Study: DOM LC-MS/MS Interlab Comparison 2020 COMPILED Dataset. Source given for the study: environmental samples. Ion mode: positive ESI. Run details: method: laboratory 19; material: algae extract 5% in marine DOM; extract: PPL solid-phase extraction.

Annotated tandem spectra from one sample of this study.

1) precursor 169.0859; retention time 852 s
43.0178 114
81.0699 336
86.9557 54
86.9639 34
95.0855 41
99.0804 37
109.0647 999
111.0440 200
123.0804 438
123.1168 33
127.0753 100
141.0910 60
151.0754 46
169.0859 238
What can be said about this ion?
The ion is C9H13O3+. Estimated probability 1.00.
Assigned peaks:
  169.0859 = C9H13O3+ (precursor)
  151.0754 = C9H11O2+ (loss of H2O)
  141.0910 = C8H13O2+ (loss of CO)
  127.0753 = C7H11O2+ (loss of C2H2O)
  111.0440 = C6H7O2+ (loss of C3H6O)
  109.0647 = C7H9O+ (loss of C2H4O2)
  95.0855 = C7H11+ (loss of C2H2O3)
  81.0699 = C6H9+ (loss of C3H4O3)
  43.0178 = C2H3O+

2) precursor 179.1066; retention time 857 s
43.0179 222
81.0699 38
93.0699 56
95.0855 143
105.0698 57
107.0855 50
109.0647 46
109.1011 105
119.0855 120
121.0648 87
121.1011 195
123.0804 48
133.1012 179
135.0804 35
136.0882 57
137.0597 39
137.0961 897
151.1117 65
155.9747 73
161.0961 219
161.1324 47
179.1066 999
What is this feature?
Likely formula C11H14O2 ([M+H]+, ion C11H15O2+). Likely class: Organooxygen compounds. Estimated probability 0.82.
Assigned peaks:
  179.1066 = C11H15O2+ (precursor)
  161.0961 = C11H13O+ (loss of H2O)
  151.1117 = C10H15O+ (loss of CO)
  137.0961 = C9H13O+ (loss of C2H2O)
  137.0597 = C8H9O2+ (loss of C3H6)
  133.1012 = C10H13+ (loss of CH2O2)
  121.0648 = C8H9O+ (loss of C3H6O)
  119.0855 = C9H11+ (loss of C2H4O2)
  109.1011 = C8H13+ (loss of C3H2O2)
  109.0647 = C7H9O+ (loss of C4H6O)
  107.0855 = C8H11+ (loss of C3H4O2)
  105.0698 = C8H9+ (loss of C3H6O2)
  95.0855 = C7H11+ (loss of C4H4O2)
  93.0699 = C7H9+ (loss of C4H6O2)
  81.0699 = C6H9+ (loss of C5H6O2)
  43.0179 = C2H3O+
Chance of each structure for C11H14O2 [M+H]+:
  3-acetyl-2,4,4-trimethylcyclohexa-2,5-dien-1-one, CC(=O)C1=C(C)C(=O)C=CC1(C)C (16%)
  2,6-dimethyl-6-(2-oxopropyl)cyclohexa-2,4-dien-1-one, CC(=O)CC1(C)C=CC=C(C)C1=O (10%)
  5-acetyl-4,6,6-trimethylcyclohexa-2,4-dien-1-one, CC(=O)C1=C(C)C=CC(=O)C1(C)C (7%)
  not listed (67%)

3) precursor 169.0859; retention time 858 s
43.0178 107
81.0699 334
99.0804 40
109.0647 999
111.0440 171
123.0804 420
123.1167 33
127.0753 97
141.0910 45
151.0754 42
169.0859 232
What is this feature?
The ion is C9H13O3+. Estimated probability 1.00.
Assigned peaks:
  169.0859 = C9H13O3+ (precursor)
  151.0754 = C9H11O2+ (loss of H2O)
  141.0910 = C8H13O2+ (loss of CO)
  127.0753 = C7H11O2+ (loss of C2H2O)
  111.0440 = C6H7O2+ (loss of C3H6O)
  109.0647 = C7H9O+ (loss of C2H4O2)
  99.0804 = C6H11O+ (loss of C3H2O2)
  81.0699 = C6H9+ (loss of C3H4O3)
  43.0178 = C2H3O+

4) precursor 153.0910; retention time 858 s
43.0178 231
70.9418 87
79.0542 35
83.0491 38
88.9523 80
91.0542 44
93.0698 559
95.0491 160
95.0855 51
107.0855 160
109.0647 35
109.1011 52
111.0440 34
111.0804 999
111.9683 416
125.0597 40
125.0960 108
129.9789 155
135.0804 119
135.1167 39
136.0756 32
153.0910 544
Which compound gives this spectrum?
The ion is C9H13O2+. Estimated probability 0.99.
Assigned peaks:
  153.0910 = C9H13O2+ (precursor)
  135.0804 = C9H11O+ (loss of H2O)
  125.0960 = C8H13O+ (loss of CO)
  125.0597 = C7H9O2+ (loss of C2H4)
  111.0804 = C7H11O+ (loss of C2H2O)
  109.1011 = C8H13+ (loss of CO2)
  107.0855 = C8H11+ (loss of CH2O2)
  95.0855 = C7H11+ (loss of C2H2O2)
  95.0491 = C6H7O+ (loss of C3H6O)
  93.0698 = C7H9+ (loss of C2H4O2)
  91.0542 = C7H7+ (loss of C2H6O2)
  43.0178 = C2H3O+

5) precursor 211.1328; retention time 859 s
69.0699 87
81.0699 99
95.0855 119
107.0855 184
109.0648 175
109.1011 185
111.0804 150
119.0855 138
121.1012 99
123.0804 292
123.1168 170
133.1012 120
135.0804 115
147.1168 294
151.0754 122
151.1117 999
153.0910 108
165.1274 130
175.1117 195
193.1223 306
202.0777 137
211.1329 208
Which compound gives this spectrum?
The ion is C12H19O3+. Estimated probability 1.00.
Assigned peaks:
  211.1329 = C12H19O3+ (precursor)
  193.1223 = C12H17O2+ (loss of H2O)
  175.1117 = C12H15O+ (loss of 2 H2O)
  165.1274 = C11H17O+ (loss of CH2O2)
  153.0910 = C9H13O2+ (loss of C3H6O)
  151.1117 = C10H15O+ (loss of C2H4O2)
  151.0754 = C9H11O2+ (loss of C3H8O)
  147.1168 = C11H15+ (loss of CH2O2 + H2O)
  135.0804 = C9H11O+ (loss of C3H8O2)
  133.1012 = C10H13+ (loss of C2H6O3)
  123.1168 = C9H15+ (loss of C3H4O3)
  119.0855 = C9H11+ (loss of C3H8O3)
  111.0804 = C7H11O+
  109.1011 = C8H13+
  109.0648 = C7H9O+
  107.0855 = C8H11+
  95.0855 = C7H11+
  81.0699 = C6H9+
  69.0699 = C5H9+

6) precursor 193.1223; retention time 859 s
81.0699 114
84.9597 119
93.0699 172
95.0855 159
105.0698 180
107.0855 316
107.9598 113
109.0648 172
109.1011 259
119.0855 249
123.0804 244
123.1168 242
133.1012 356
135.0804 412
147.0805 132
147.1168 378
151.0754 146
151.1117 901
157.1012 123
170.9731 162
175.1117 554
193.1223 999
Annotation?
The ion is C12H17O2+. Estimated probability 1.00.
Assigned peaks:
  193.1223 = C12H17O2+ (precursor)
  175.1117 = C12H15O+ (loss of H2O)
  157.1012 = C12H13+ (loss of 2 H2O)
  151.1117 = C10H15O+ (loss of C2H2O)
  151.0754 = C9H11O2+ (loss of C3H6)
  147.1168 = C11H15+ (loss of CH2O2)
  147.0805 = C10H11O+ (loss of C2H6O)
  135.0804 = C9H11O+ (loss of C3H6O)
  133.1012 = C10H13+ (loss of C2H4O2)
  123.1168 = C9H15+ (loss of C3H2O2)
  119.0855 = C9H11+ (loss of C3H6O2)
  109.1011 = C8H13+ (loss of C4H4O2)
  109.0648 = C7H9O+ (loss of C5H8O)
  107.0855 = C8H11+ (loss of C4H6O2)
  105.0698 = C8H9+ (loss of C4H8O2)
  95.0855 = C7H11+ (loss of C5H6O2)
  93.0699 = C7H9+
  81.0699 = C6H9+

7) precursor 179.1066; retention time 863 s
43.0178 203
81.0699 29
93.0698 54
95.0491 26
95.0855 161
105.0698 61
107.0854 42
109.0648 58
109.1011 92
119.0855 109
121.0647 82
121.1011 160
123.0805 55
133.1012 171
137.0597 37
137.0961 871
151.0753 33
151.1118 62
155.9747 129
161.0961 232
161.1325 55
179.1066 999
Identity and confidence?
The ion is C11H15O2+. Likely class: Organooxygen compounds. Estimated probability 1.00.
Assigned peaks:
  179.1066 = C11H15O2+ (precursor)
  161.0961 = C11H13O+ (loss of H2O)
  151.1118 = C10H15O+ (loss of CO)
  137.0961 = C9H13O+ (loss of C2H2O)
  137.0597 = C8H9O2+ (loss of C3H6)
  133.1012 = C10H13+ (loss of CH2O2)
  121.0647 = C8H9O+ (loss of C3H6O)
  119.0855 = C9H11+ (loss of C2H4O2)
  109.1011 = C8H13+ (loss of C3H2O2)
  109.0648 = C7H9O+ (loss of C4H6O)
  107.0854 = C8H11+ (loss of C3H4O2)
  105.0698 = C8H9+ (loss of C3H6O2)
  95.0855 = C7H11+ (loss of C4H4O2)
  93.0698 = C7H9+ (loss of C4H6O2)
  43.0178 = C2H3O+

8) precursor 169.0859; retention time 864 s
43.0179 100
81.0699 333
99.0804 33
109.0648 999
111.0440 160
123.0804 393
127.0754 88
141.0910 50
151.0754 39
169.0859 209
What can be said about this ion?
The ion is C9H13O3+. Estimated probability 1.00.
Assigned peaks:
  169.0859 = C9H13O3+ (precursor)
  141.0910 = C8H13O2+ (loss of CO)
  127.0754 = C7H11O2+ (loss of C2H2O)
  111.0440 = C6H7O2+ (loss of C3H6O)
  109.0648 = C7H9O+ (loss of C2H4O2)
  81.0699 = C6H9+ (loss of C3H4O3)
  43.0179 = C2H3O+

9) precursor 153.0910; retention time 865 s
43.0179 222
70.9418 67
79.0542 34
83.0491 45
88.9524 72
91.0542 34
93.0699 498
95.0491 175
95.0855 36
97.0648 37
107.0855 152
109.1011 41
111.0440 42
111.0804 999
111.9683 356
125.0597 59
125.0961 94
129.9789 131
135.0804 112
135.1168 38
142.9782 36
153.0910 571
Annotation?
The ion is C9H13O2+. Estimated probability 0.99.
Assigned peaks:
  153.0910 = C9H13O2+ (precursor)
  135.0804 = C9H11O+ (loss of H2O)
  125.0961 = C8H13O+ (loss of CO)
  125.0597 = C7H9O2+ (loss of C2H4)
  111.0804 = C7H11O+ (loss of C2H2O)
  111.0440 = C6H7O2+ (loss of C3H6)
  109.1011 = C8H13+ (loss of CO2)
  107.0855 = C8H11+ (loss of CH2O2)
  95.0491 = C6H7O+ (loss of C3H6O)
  93.0699 = C7H9+ (loss of C2H4O2)
  83.0491 = C5H7O+ (loss of C4H6O)
  43.0179 = C2H3O+

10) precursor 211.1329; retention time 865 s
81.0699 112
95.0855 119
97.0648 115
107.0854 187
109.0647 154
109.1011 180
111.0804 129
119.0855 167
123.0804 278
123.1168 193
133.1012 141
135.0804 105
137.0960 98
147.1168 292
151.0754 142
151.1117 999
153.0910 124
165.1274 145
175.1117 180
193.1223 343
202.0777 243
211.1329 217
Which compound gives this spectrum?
The ion is C12H19O3+. Estimated probability 1.00.
Assigned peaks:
  211.1329 = C12H19O3+ (precursor)
  193.1223 = C12H17O2+ (loss of H2O)
  175.1117 = C12H15O+ (loss of 2 H2O)
  165.1274 = C11H17O+ (loss of CH2O2)
  153.0910 = C9H13O2+ (loss of C3H6O)
  151.1117 = C10H15O+ (loss of C2H4O2)
  151.0754 = C9H11O2+ (loss of C3H8O)
  147.1168 = C11H15+ (loss of CH2O2 + H2O)
  137.0960 = C9H13O+ (loss of C3H6O2)
  135.0804 = C9H11O+ (loss of C3H8O2)
  133.1012 = C10H13+ (loss of C2H6O3)
  123.1168 = C9H15+ (loss of C3H4O3)
  119.0855 = C9H11+ (loss of C3H8O3)
  111.0804 = C7H11O+
  109.1011 = C8H13+
  109.0647 = C7H9O+
  107.0854 = C8H11+
  97.0648 = C6H9O+
  95.0855 = C7H11+
  81.0699 = C6H9+

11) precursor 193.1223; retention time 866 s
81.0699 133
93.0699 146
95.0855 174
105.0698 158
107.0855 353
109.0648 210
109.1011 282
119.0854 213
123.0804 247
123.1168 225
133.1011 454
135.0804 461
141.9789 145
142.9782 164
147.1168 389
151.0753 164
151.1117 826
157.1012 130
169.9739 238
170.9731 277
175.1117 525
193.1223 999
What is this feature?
The ion is C12H17O2+. Estimated probability 1.00.
Assigned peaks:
  193.1223 = C12H17O2+ (precursor)
  175.1117 = C12H15O+ (loss of H2O)
  157.1012 = C12H13+ (loss of 2 H2O)
  151.1117 = C10H15O+ (loss of C2H2O)
  151.0753 = C9H11O2+ (loss of C3H6)
  147.1168 = C11H15+ (loss of CH2O2)
  135.0804 = C9H11O+ (loss of C3H6O)
  133.1011 = C10H13+ (loss of C2H4O2)
  123.1168 = C9H15+ (loss of C3H2O2)
  119.0854 = C9H11+ (loss of C3H6O2)
  109.1011 = C8H13+ (loss of C4H4O2)
  109.0648 = C7H9O+ (loss of C5H8O)
  107.0855 = C8H11+ (loss of C4H6O2)
  105.0698 = C8H9+ (loss of C4H8O2)
  95.0855 = C7H11+ (loss of C5H6O2)
  93.0699 = C7H9+
  81.0699 = C6H9+

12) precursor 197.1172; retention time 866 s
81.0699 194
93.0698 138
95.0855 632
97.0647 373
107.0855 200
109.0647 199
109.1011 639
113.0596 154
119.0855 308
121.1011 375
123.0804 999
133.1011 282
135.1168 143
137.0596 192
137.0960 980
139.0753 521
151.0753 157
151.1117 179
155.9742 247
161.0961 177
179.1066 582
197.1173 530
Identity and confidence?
The ion is C11H17O3+. Estimated probability 1.00.
Assigned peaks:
  197.1173 = C11H17O3+ (precursor)
  179.1066 = C11H15O2+ (loss of H2O)
  161.0961 = C11H13O+ (loss of 2 H2O)
  151.1117 = C10H15O+ (loss of CH2O2)
  151.0753 = C9H11O2+ (loss of C2H6O)
  139.0753 = C8H11O2+ (loss of C3H6O)
  137.0960 = C9H13O+ (loss of C2H4O2)
  137.0596 = C8H9O2+ (loss of C3H8O)
  135.1168 = C10H15+ (loss of CH2O3)
  133.1011 = C10H13+ (loss of CH2O2 + H2O)
  119.0855 = C9H11+ (loss of C2H6O3)
  113.0596 = C6H9O2+ (loss of C5H8O)
  109.1011 = C8H13+ (loss of C3H4O3)
  109.0647 = C7H9O+ (loss of C4H8O2)
  107.0855 = C8H11+ (loss of C3H6O3)
  97.0647 = C6H9O+
  95.0855 = C7H11+
  93.0698 = C7H9+
  81.0699 = C6H9+

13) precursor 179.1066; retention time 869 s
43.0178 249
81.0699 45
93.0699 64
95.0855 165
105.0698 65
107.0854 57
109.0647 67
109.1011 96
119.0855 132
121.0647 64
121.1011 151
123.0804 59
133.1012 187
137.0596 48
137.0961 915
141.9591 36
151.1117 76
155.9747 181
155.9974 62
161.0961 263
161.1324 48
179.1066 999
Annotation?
The ion is C11H15O2+. Likely class: Organooxygen compounds. Estimated probability 1.00.
Assigned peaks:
  179.1066 = C11H15O2+ (precursor)
  161.0961 = C11H13O+ (loss of H2O)
  151.1117 = C10H15O+ (loss of CO)
  137.0961 = C9H13O+ (loss of C2H2O)
  137.0596 = C8H9O2+ (loss of C3H6)
  133.1012 = C10H13+ (loss of CH2O2)
  121.0647 = C8H9O+ (loss of C3H6O)
  119.0855 = C9H11+ (loss of C2H4O2)
  109.1011 = C8H13+ (loss of C3H2O2)
  109.0647 = C7H9O+ (loss of C4H6O)
  107.0854 = C8H11+ (loss of C3H4O2)
  105.0698 = C8H9+ (loss of C3H6O2)
  95.0855 = C7H11+ (loss of C4H4O2)
  93.0699 = C7H9+ (loss of C4H6O2)
  81.0699 = C6H9+ (loss of C5H6O2)
  43.0178 = C2H3O+

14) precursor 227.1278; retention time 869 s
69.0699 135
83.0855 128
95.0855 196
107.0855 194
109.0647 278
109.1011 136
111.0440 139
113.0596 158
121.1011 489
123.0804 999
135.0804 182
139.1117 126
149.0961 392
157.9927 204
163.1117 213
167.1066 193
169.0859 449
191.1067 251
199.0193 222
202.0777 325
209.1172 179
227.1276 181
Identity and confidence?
Likely formula C12H18O4 ([M+H]+, ion C12H19O4+). Estimated probability 0.82.
Assigned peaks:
  227.1276 = C12H19O4+ (precursor)
  209.1172 = C12H17O3+ (loss of H2O)
  191.1067 = C12H15O2+ (loss of 2 H2O)
  169.0859 = C9H13O3+ (loss of C3H6O)
  167.1066 = C10H15O2+ (loss of C2H4O2)
  163.1117 = C11H15O+ (loss of CH2O2 + H2O)
  149.0961 = C10H13O+ (loss of C2H6O3)
  139.1117 = C9H15O+ (loss of C3H4O3)
  135.0804 = C9H11O+ (loss of C3H8O3)
  113.0596 = C6H9O2+
  111.0440 = C6H7O2+
  109.1011 = C8H13+
  109.0647 = C7H9O+
  107.0855 = C8H11+
  95.0855 = C7H11+
  83.0855 = C6H11+
  69.0699 = C5H9+

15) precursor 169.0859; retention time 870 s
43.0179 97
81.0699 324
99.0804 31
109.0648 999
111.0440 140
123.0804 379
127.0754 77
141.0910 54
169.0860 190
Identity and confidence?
The ion is C9H13O3+. Estimated probability 1.00.
Assigned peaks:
  169.0860 = C9H13O3+ (precursor)
  141.0910 = C8H13O2+ (loss of CO)
  127.0754 = C7H11O2+ (loss of C2H2O)
  111.0440 = C6H7O2+ (loss of C3H6O)
  109.0648 = C7H9O+ (loss of C2H4O2)
  81.0699 = C6H9+ (loss of C3H4O3)
  43.0179 = C2H3O+

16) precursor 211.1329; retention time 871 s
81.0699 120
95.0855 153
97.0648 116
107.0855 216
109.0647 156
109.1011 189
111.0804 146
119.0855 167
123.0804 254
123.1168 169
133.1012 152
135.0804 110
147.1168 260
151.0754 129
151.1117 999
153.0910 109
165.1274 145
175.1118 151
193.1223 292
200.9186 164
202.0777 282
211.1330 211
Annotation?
Likely formula C12H18O3 ([M+H]+, ion C12H19O3+). Estimated probability 0.93.
Assigned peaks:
  211.1330 = C12H19O3+ (precursor)
  193.1223 = C12H17O2+ (loss of H2O)
  175.1118 = C12H15O+ (loss of 2 H2O)
  165.1274 = C11H17O+ (loss of CH2O2)
  153.0910 = C9H13O2+ (loss of C3H6O)
  151.1117 = C10H15O+ (loss of C2H4O2)
  151.0754 = C9H11O2+ (loss of C3H8O)
  147.1168 = C11H15+ (loss of CH2O2 + H2O)
  135.0804 = C9H11O+ (loss of C3H8O2)
  133.1012 = C10H13+ (loss of C2H6O3)
  123.1168 = C9H15+ (loss of C3H4O3)
  119.0855 = C9H11+ (loss of C3H8O3)
  111.0804 = C7H11O+
  109.1011 = C8H13+
  109.0647 = C7H9O+
  107.0855 = C8H11+
  97.0648 = C6H9O+
  95.0855 = C7H11+
  81.0699 = C6H9+

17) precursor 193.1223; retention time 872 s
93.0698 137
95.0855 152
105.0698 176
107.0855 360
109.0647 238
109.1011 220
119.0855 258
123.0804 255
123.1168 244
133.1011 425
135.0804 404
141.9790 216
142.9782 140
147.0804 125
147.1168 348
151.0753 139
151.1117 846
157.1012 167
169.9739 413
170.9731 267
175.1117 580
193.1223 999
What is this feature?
The ion is C12H17O2+. Estimated probability 1.00. May be an in-source fragment of 16.
Assigned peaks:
  193.1223 = C12H17O2+ (precursor)
  175.1117 = C12H15O+ (loss of H2O)
  157.1012 = C12H13+ (loss of 2 H2O)
  151.1117 = C10H15O+ (loss of C2H2O)
  151.0753 = C9H11O2+ (loss of C3H6)
  147.1168 = C11H15+ (loss of CH2O2)
  147.0804 = C10H11O+ (loss of C2H6O)
  135.0804 = C9H11O+ (loss of C3H6O)
  133.1011 = C10H13+ (loss of C2H4O2)
  123.1168 = C9H15+ (loss of C3H2O2)
  119.0855 = C9H11+ (loss of C3H6O2)
  109.1011 = C8H13+ (loss of C4H4O2)
  109.0647 = C7H9O+ (loss of C5H8O)
  107.0855 = C8H11+ (loss of C4H6O2)
  105.0698 = C8H9+ (loss of C4H8O2)
  95.0855 = C7H11+ (loss of C5H6O2)
  93.0698 = C7H9+

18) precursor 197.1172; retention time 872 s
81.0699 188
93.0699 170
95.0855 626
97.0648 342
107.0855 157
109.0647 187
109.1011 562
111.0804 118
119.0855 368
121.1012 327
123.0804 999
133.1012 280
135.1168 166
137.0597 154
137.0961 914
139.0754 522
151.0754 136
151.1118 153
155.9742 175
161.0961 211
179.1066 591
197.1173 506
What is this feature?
The ion is C11H17O3+. Estimated probability 0.99.
Assigned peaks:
  197.1173 = C11H17O3+ (precursor)
  179.1066 = C11H15O2+ (loss of H2O)
  161.0961 = C11H13O+ (loss of 2 H2O)
  151.1118 = C10H15O+ (loss of CH2O2)
  151.0754 = C9H11O2+ (loss of C2H6O)
  139.0754 = C8H11O2+ (loss of C3H6O)
  137.0961 = C9H13O+ (loss of C2H4O2)
  137.0597 = C8H9O2+ (loss of C3H8O)
  135.1168 = C10H15+ (loss of CH2O3)
  133.1012 = C10H13+ (loss of CH2O2 + H2O)
  119.0855 = C9H11+ (loss of C2H6O3)
  111.0804 = C7H11O+ (loss of C4H6O2)
  109.1011 = C8H13+ (loss of C3H4O3)
  109.0647 = C7H9O+ (loss of C4H8O2)
  107.0855 = C8H11+ (loss of C3H6O3)
  97.0648 = C6H9O+
  95.0855 = C7H11+
  93.0699 = C7H9+
  81.0699 = C6H9+

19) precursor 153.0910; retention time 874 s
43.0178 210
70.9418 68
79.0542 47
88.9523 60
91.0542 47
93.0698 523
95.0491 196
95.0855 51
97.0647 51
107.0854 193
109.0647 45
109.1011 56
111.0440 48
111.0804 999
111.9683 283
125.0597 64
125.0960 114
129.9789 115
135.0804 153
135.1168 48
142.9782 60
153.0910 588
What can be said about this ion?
The ion is C9H13O2+. Estimated probability 0.99.
Assigned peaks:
  153.0910 = C9H13O2+ (precursor)
  135.0804 = C9H11O+ (loss of H2O)
  125.0960 = C8H13O+ (loss of CO)
  125.0597 = C7H9O2+ (loss of C2H4)
  111.0804 = C7H11O+ (loss of C2H2O)
  111.0440 = C6H7O2+ (loss of C3H6)
  109.1011 = C8H13+ (loss of CO2)
  109.0647 = C7H9O+ (loss of C2H4O)
  107.0854 = C8H11+ (loss of CH2O2)
  97.0647 = C6H9O+ (loss of C3H4O)
  95.0855 = C7H11+ (loss of C2H2O2)
  95.0491 = C6H7O+ (loss of C3H6O)
  93.0698 = C7H9+ (loss of C2H4O2)
  91.0542 = C7H7+ (loss of C2H6O2)
  79.0542 = C6H7+ (loss of C3H6O2)
  43.0178 = C2H3O+

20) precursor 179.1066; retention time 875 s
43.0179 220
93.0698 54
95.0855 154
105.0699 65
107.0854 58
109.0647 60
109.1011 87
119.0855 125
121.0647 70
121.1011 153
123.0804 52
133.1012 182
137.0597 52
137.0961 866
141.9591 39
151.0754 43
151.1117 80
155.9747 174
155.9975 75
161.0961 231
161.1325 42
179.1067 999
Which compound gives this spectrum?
The ion is C11H15O2+. Likely class: Organooxygen compounds. Estimated probability 1.00.
Assigned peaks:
  179.1067 = C11H15O2+ (precursor)
  161.0961 = C11H13O+ (loss of H2O)
  151.1117 = C10H15O+ (loss of CO)
  151.0754 = C9H11O2+ (loss of C2H4)
  137.0961 = C9H13O+ (loss of C2H2O)
  137.0597 = C8H9O2+ (loss of C3H6)
  133.1012 = C10H13+ (loss of CH2O2)
  121.0647 = C8H9O+ (loss of C3H6O)
  119.0855 = C9H11+ (loss of C2H4O2)
  109.1011 = C8H13+ (loss of C3H2O2)
  109.0647 = C7H9O+ (loss of C4H6O)
  107.0854 = C8H11+ (loss of C3H4O2)
  105.0699 = C8H9+ (loss of C3H6O2)
  95.0855 = C7H11+ (loss of C4H4O2)
  93.0698 = C7H9+ (loss of C4H6O2)
  43.0179 = C2H3O+

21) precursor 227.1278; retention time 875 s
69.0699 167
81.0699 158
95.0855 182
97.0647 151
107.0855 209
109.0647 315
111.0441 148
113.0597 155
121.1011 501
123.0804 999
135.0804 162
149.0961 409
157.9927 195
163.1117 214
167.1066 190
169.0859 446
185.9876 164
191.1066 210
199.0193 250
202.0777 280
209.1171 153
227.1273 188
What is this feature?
Likely formula C12H18O4 ([M+H]+, ion C12H19O4+). Estimated probability 0.73.
Assigned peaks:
  227.1273 = C12H19O4+ (precursor)
  209.1171 = C12H17O3+ (loss of H2O)
  191.1066 = C12H15O2+ (loss of 2 H2O)
  169.0859 = C9H13O3+ (loss of C3H6O)
  167.1066 = C10H15O2+ (loss of C2H4O2)
  163.1117 = C11H15O+ (loss of CH2O2 + H2O)
  149.0961 = C10H13O+ (loss of C2H6O3)
  135.0804 = C9H11O+ (loss of C3H8O3)
  113.0597 = C6H9O2+
  111.0441 = C6H7O2+
  109.0647 = C7H9O+
  107.0855 = C8H11+
  97.0647 = C6H9O+
  95.0855 = C7H11+
  81.0699 = C6H9+
  69.0699 = C5H9+

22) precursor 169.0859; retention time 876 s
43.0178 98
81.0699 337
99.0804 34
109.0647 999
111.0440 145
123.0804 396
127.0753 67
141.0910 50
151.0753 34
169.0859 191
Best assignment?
The ion is C9H13O3+. Estimated probability 1.00.
Assigned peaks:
  169.0859 = C9H13O3+ (precursor)
  141.0910 = C8H13O2+ (loss of CO)
  127.0753 = C7H11O2+ (loss of C2H2O)
  111.0440 = C6H7O2+ (loss of C3H6O)
  109.0647 = C7H9O+ (loss of C2H4O2)
  81.0699 = C6H9+ (loss of C3H4O3)
  43.0178 = C2H3O+

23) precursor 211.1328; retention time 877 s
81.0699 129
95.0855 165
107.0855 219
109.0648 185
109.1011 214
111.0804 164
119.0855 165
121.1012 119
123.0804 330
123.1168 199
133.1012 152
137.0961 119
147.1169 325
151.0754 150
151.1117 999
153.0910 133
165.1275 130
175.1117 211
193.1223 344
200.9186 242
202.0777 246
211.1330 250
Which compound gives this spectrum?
Likely formula C12H18O3 ([M+H]+, ion C12H19O3+). Estimated probability 0.83.
Assigned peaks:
  211.1330 = C12H19O3+ (precursor)
  193.1223 = C12H17O2+ (loss of H2O)
  175.1117 = C12H15O+ (loss of 2 H2O)
  165.1275 = C11H17O+ (loss of CH2O2)
  153.0910 = C9H13O2+ (loss of C3H6O)
  151.1117 = C10H15O+ (loss of C2H4O2)
  151.0754 = C9H11O2+ (loss of C3H8O)
  147.1169 = C11H15+ (loss of CH2O2 + H2O)
  137.0961 = C9H13O+ (loss of C3H6O2)
  133.1012 = C10H13+ (loss of C2H6O3)
  123.1168 = C9H15+ (loss of C3H4O3)
  119.0855 = C9H11+ (loss of C3H8O3)
  111.0804 = C7H11O+
  109.1011 = C8H13+
  109.0648 = C7H9O+
  107.0855 = C8H11+
  95.0855 = C7H11+
  81.0699 = C6H9+

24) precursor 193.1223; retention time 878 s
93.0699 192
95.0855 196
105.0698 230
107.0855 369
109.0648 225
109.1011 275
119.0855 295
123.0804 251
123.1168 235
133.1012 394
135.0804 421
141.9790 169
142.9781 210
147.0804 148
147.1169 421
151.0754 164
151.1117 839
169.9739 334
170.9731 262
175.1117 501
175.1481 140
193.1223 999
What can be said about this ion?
The ion is C12H17O2+. Estimated probability 1.00.
Assigned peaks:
  193.1223 = C12H17O2+ (precursor)
  175.1117 = C12H15O+ (loss of H2O)
  151.1117 = C10H15O+ (loss of C2H2O)
  151.0754 = C9H11O2+ (loss of C3H6)
  147.1169 = C11H15+ (loss of CH2O2)
  147.0804 = C10H11O+ (loss of C2H6O)
  135.0804 = C9H11O+ (loss of C3H6O)
  133.1012 = C10H13+ (loss of C2H4O2)
  123.1168 = C9H15+ (loss of C3H2O2)
  119.0855 = C9H11+ (loss of C3H6O2)
  109.1011 = C8H13+ (loss of C4H4O2)
  109.0648 = C7H9O+ (loss of C5H8O)
  107.0855 = C8H11+ (loss of C4H6O2)
  105.0698 = C8H9+ (loss of C4H8O2)
  95.0855 = C7H11+ (loss of C5H6O2)
  93.0699 = C7H9+

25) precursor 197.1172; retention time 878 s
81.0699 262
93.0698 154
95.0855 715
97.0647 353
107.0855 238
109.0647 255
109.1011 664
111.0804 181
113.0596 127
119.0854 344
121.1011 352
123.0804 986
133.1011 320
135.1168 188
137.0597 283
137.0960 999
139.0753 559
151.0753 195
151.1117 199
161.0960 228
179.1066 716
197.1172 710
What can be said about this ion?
The ion is C11H17O3+. Estimated probability 1.00.
Assigned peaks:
  197.1172 = C11H17O3+ (precursor)
  179.1066 = C11H15O2+ (loss of H2O)
  161.0960 = C11H13O+ (loss of 2 H2O)
  151.1117 = C10H15O+ (loss of CH2O2)
  151.0753 = C9H11O2+ (loss of C2H6O)
  139.0753 = C8H11O2+ (loss of C3H6O)
  137.0960 = C9H13O+ (loss of C2H4O2)
  137.0597 = C8H9O2+ (loss of C3H8O)
  135.1168 = C10H15+ (loss of CH2O3)
  133.1011 = C10H13+ (loss of CH2O2 + H2O)
  119.0854 = C9H11+ (loss of C2H6O3)
  113.0596 = C6H9O2+ (loss of C5H8O)
  111.0804 = C7H11O+ (loss of C4H6O2)
  109.1011 = C8H13+ (loss of C3H4O3)
  109.0647 = C7H9O+ (loss of C4H8O2)
  107.0855 = C8H11+ (loss of C3H6O3)
  97.0647 = C6H9O+
  95.0855 = C7H11+
  93.0698 = C7H9+
  81.0699 = C6H9+
